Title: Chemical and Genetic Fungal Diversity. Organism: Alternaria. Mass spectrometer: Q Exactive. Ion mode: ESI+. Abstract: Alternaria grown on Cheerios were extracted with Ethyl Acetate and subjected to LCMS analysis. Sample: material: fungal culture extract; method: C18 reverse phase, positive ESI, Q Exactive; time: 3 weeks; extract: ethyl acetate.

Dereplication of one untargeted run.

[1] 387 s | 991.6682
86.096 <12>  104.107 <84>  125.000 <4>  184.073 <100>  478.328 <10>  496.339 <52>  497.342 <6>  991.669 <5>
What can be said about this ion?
The ion is C48H101N2O14P2+. Class: Glycerophospholipids.
Fragment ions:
- 86.096 C5H12N+
- 104.107 C5H14NO+
- 184.073 C5H15NO4P+
- 478.328 C24H49NO6P+
- 496.339 C24H51NO7P+
- 991.669 C48H101N2O14P2+ precursor

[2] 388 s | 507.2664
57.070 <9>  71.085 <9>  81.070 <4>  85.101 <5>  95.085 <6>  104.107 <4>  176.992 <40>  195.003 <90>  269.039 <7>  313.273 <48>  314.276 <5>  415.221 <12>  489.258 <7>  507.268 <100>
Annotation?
[M+Na]+ of LPG 16:0, C22H45O9P.
Fragment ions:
- 57.070 C4H9+
- 71.085 C5H11+
- 81.070 C6H9+
- 85.101 C6H13+
- 95.085 C7H11+
- 176.992 C3H7NaO5P+
- 195.003 C3H9NaO6P+
- 269.039 C6H15NaO8P+
- 313.273 C19H37O3+
- 415.221 C19H37NaO6P+ loss of C3H8O3
- 489.258 C22H43NaO8P+ loss of H2O
- 507.268 C22H45NaO9P+ precursor

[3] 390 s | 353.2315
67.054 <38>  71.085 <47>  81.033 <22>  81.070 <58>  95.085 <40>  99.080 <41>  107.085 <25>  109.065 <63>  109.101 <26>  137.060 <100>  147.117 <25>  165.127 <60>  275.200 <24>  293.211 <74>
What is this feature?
Ion formula probably C20H33O5+.
Fragment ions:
- 67.054 C5H7+
- 71.085 C5H11+
- 81.033 C5H5O+
- 81.070 C6H9+
- 95.085 C7H11+
- 99.080 C6H11O+
- 107.085 C8H11+
- 109.065 C7H9O+
- 109.101 C8H13+
- 137.060 C8H9O2+
- 147.117 C11H15+
- 165.127 C11H17O+
- 275.200 C18H27O2+ loss of C2H6O3
- 293.211 C18H29O3+ loss of C2H4O2

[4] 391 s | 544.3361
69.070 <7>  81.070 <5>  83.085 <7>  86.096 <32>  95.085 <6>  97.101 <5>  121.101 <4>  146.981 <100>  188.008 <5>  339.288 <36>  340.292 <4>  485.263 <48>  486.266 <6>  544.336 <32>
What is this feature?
[M+Na]+ of LPC 18:1, C26H52NO7P.
Fragment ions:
- 69.070 C5H9+
- 81.070 C6H9+
- 83.085 C6H11+
- 86.096 C5H12N+
- 95.085 C7H11+
- 97.101 C7H13+
- 146.981 C2H5NaO4P+
- 188.008 C4H8NNaO4P+
- 339.288 C21H39O3+
- 485.263 C23H43NaO7P+ loss of C3H9N
- 544.336 C26H52NNaO7P+ precursor

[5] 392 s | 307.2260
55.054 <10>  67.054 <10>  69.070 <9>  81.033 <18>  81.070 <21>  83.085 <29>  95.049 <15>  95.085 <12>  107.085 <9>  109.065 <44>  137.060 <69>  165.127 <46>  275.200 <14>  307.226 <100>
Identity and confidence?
The ion is C19H31O3+.
Fragment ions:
- 55.054 C4H7+
- 67.054 C5H7+
- 69.070 C5H9+
- 81.033 C5H5O+
- 81.070 C6H9+
- 83.085 C6H11+
- 95.049 C6H7O+
- 95.085 C7H11+
- 107.085 C8H11+
- 109.065 C7H9O+
- 137.060 C8H9O2+
- 165.127 C11H17O+
- 275.200 C18H27O2+ loss of CH4O
- 307.226 C19H31O3+ precursor

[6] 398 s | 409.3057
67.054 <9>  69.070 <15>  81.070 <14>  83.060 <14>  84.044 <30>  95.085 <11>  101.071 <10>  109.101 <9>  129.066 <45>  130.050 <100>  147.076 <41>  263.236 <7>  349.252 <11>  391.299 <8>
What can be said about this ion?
FA 18:2 amide of glutamine, C23H40N2O4, [M+H]+ (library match).
Fragment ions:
- 67.054 C5H7+
- 69.070 C5H9+
- 81.070 C6H9+
- 83.060 C4H7N2+
- 84.044 C4H6NO+
- 95.085 C7H11+
- 101.071 C4H9N2O+
- 109.101 C8H13+
- 129.066 C5H9N2O2+
- 130.050 C5H8NO3+
- 147.076 C5H11N2O3+
- 263.236 C18H31O+

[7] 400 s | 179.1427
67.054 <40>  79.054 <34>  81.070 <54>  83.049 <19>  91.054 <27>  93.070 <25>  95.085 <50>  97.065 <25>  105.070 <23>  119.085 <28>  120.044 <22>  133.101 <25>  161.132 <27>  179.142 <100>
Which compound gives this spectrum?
The ion is C12H19O+.
Fragment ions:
- 67.054 C5H7+
- 79.054 C6H7+
- 81.070 C6H9+ loss of C6H10O
- 83.049 C5H7O+ loss of C7H12
- 91.054 C7H7+ loss of C5H12O
- 93.070 C7H9+ loss of C5H10O
- 95.085 C7H11+ loss of C5H8O
- 97.065 C6H9O+ loss of C6H10
- 105.070 C8H9+ loss of C4H10O
- 119.085 C9H11+ loss of C3H8O
- 133.101 C10H13+ loss of C2H6O
- 161.132 C12H17+ loss of H2O
- 179.142 C12H19O+ precursor

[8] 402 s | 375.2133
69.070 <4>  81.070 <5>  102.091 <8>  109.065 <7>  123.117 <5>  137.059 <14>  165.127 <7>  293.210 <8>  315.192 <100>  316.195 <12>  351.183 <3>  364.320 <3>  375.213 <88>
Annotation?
Ion C20H32NaO5+, likely [M+Na]+ of C20H32O5; structure open.
Chance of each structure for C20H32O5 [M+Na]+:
- CC(=O)OC1C(O)C2C(C)(C)CCCC2(C)C2C(=O)CC(C)OC12C (10%)
- 4-O-acetyl hygrophorone C12, CCCCCCCCCCCCC(=O)C1(O)C(=O)C=CC1OC(C)=O (5%)
- something else (85%)
Fragment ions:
- 81.070 C6H9+
- 109.065 C7H9O+
- 123.117 C9H15+
- 137.059 C8H9O2+
- 165.127 C11H17O+
- 293.210 C18H29O3+ loss of C2H3NaO2
- 315.192 C18H28NaO3+ loss of C2H4O2
- 375.213 C20H32NaO5+ precursor

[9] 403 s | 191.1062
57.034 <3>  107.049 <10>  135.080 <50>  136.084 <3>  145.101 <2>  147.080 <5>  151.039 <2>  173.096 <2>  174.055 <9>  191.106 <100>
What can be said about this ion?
The ion is C12H15O2+.
Fragment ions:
- 57.034 C3H5O+
- 107.049 C7H7O+ loss of C5H8O
- 135.080 C9H11O+ loss of C3H4O
- 147.080 C10H11O+ loss of C2H4O
- 173.096 C12H13O+ loss of H2O
- 191.106 C12H15O2+ precursor

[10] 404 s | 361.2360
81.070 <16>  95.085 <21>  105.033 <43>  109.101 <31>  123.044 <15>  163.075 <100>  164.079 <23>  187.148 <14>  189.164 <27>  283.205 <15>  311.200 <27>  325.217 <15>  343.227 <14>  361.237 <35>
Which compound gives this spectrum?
The ion is C22H33O4+.
Fragment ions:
- 81.070 C6H9+
- 95.085 C7H11+
- 105.033 C7H5O+
- 109.101 C8H13+
- 123.044 C7H7O2+
- 163.075 C10H11O2+
- 187.148 C14H19+
- 189.164 C14H21+
- 283.205 C20H27O+ loss of C2H6O3
- 311.200 C21H27O2+ loss of CH6O2
- 325.217 C22H29O2+ loss of 2 H2O
- 343.227 C22H31O3+ loss of H2O
- 361.237 C22H33O4+ precursor

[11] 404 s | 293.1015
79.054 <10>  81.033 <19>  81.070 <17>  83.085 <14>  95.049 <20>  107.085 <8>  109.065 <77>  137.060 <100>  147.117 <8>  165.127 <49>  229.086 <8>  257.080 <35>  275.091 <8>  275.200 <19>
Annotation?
Ion C15H17O6+, likely [M+H]+ of C15H16O6; structure open.
Fragment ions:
- 79.054 C6H7+
- 81.033 C5H5O+
- 81.070 C6H9+
- 83.085 C6H11+
- 95.049 C6H7O+
- 107.085 C8H11+
- 109.065 C7H9O+
- 137.060 C8H9O2+
- 147.117 C11H15+
- 229.086 C14H13O3+ loss of CH2O2 + H2O
- 257.080 C15H13O4+ loss of 2 H2O
- 275.091 C15H15O5+ loss of H2O

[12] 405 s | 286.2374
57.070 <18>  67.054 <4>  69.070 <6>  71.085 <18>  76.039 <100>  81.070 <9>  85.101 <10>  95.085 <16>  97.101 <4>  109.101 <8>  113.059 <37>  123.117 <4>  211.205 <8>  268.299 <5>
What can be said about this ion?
Level 3: C16H31NO3 | [M+H]+ | Gly-C14:0 or isomer | CCCCCCCCCCCCCC(=O)NCC(=O)O Chain, branch and double-bond positions are not determined. Belongs to Organic acids and derivatives / Carboxylic acids and derivatives.
Fragment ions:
- 57.070 C4H9+
- 67.054 C5H7+
- 69.070 C5H9+
- 71.085 C5H11+
- 76.039 C2H6NO2+
- 81.070 C6H9+
- 85.101 C6H13+
- 95.085 C7H11+
- 97.101 C7H13+
- 109.101 C8H13+
- 123.117 C9H15+

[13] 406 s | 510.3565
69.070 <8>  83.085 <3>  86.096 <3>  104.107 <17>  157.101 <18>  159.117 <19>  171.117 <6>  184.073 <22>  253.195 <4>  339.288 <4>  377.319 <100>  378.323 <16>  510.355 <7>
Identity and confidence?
Ion C32H48NO4+, likely [M+H]+ of C32H47NO4; structure open.
Fragment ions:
- 69.070 C5H9+
- 104.107 C5H14NO+
- 157.101 C12H13+
- 159.117 C12H15+
- 171.117 C13H15+
- 184.073 C9H12O4+•
- 339.288 C21H39O3+
- 377.319 C28H41+
- 510.355 C32H48NO4+ precursor

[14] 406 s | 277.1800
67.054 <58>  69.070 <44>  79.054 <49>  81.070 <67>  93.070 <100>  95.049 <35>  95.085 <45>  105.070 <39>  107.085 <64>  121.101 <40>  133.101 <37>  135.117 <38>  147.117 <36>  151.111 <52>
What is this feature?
The ion is C17H25O3+.
Fragment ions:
- 67.054 C5H7+
- 69.070 C5H9+
- 79.054 C6H7+
- 81.070 C6H9+
- 93.070 C7H9+
- 95.049 C6H7O+
- 95.085 C7H11+
- 105.070 C8H9+
- 107.085 C8H11+
- 133.101 C10H13+
- 135.117 C10H15+
- 147.117 C11H15+
- 151.111 C10H15O+

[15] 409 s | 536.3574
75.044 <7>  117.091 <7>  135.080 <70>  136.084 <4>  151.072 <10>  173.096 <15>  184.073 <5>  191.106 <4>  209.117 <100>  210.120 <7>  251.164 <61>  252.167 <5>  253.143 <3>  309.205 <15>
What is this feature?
Ion C30H50NO7+, likely [M+NH4]+ of C30H46O7; structure open. Class: Benzene and substituted derivatives.
Fragment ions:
- 75.044 C3H7O2+
- 117.091 C6H13O2+
- 135.080 C9H11O+
- 173.096 C12H13O+
- 191.106 C12H15O2+
- 209.117 C12H17O3+
- 251.164 C15H23O3+
- 309.205 C18H29O4+

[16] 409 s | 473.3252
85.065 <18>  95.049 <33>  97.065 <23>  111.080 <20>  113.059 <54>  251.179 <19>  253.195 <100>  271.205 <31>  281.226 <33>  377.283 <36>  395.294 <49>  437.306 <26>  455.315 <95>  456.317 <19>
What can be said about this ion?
The ion is C29H45O5+.
Fragment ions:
- 85.065 C5H9O+
- 95.049 C6H7O+
- 97.065 C6H9O+
- 111.080 C7H11O+
- 113.059 C6H9O2+
- 251.179 C19H23+
- 253.195 C19H25+
- 271.205 C19H27O+
- 281.226 C21H29+
- 377.283 C27H37O+ loss of C2H8O4
- 395.294 C27H39O2+ loss of C2H6O3
- 437.306 C29H41O3+ loss of 2 H2O
- 455.315 C29H43O4+ loss of H2O

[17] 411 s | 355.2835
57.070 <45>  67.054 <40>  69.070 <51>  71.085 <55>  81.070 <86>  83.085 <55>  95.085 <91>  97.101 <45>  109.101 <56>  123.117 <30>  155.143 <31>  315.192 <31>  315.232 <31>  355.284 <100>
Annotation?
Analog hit: MG 18:1 | [M+H]+ | delta -2.0157 | -H2. So [M+H]+ of C21H38O4. Reads as two fewer hydrogens (one more ring or double bond). The link is tentative.
Fragment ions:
- 57.070 C4H9+
- 67.054 C5H7+
- 69.070 C5H9+
- 71.085 C5H11+
- 81.070 C6H9+
- 83.085 C6H11+
- 95.085 C7H11+
- 97.101 C7H13+
- 109.101 C8H13+
- 123.117 C9H15+
- 355.284 C21H39O4+ precursor

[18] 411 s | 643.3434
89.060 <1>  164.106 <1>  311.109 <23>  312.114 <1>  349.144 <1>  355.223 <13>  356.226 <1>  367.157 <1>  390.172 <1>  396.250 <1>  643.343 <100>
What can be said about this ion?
Ion C34H52NaO10+, likely [M+Na]+ of C34H52O10; structure open.
Fragment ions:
- 311.109 C13H20NaO7+
- 349.144 C22H21O4+
- 355.223 C21H32NaO3+
- 367.157 C13H28NaO10+
- 643.343 C34H52NaO10+ precursor

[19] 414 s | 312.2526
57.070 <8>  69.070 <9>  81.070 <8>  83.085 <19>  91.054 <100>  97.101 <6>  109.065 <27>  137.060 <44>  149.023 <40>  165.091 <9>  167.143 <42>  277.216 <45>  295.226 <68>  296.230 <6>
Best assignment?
The ion is C18H34NO3+.
Fragment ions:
- 57.070 C4H9+
- 69.070 C5H9+
- 81.070 C6H9+
- 83.085 C6H11+
- 91.054 C7H7+
- 97.101 C7H13+
- 109.065 C7H9O+
- 137.060 C8H9O2+
- 165.091 C10H13O2+
- 167.143 C11H19O+
- 277.216 C18H29O2+ loss of H2O + NH3
- 295.226 C18H31O3+ loss of NH3

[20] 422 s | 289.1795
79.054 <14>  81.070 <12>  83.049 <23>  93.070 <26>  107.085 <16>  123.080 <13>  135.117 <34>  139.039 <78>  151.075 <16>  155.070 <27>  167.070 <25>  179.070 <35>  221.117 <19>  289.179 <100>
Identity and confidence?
The ion is C18H25O3+.
Fragment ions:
- 79.054 C6H7+
- 81.070 C6H9+
- 83.049 C5H7O+
- 93.070 C7H9+
- 107.085 C8H11+
- 123.080 C8H11O+
- 135.117 C10H15+
- 139.039 C7H7O3+
- 151.075 C9H11O2+
- 155.070 C8H11O3+
- 167.070 C9H11O3+
- 179.070 C10H11O3+
- 221.117 C13H17O3+ loss of C5H8
- 289.179 C18H25O3+ precursor
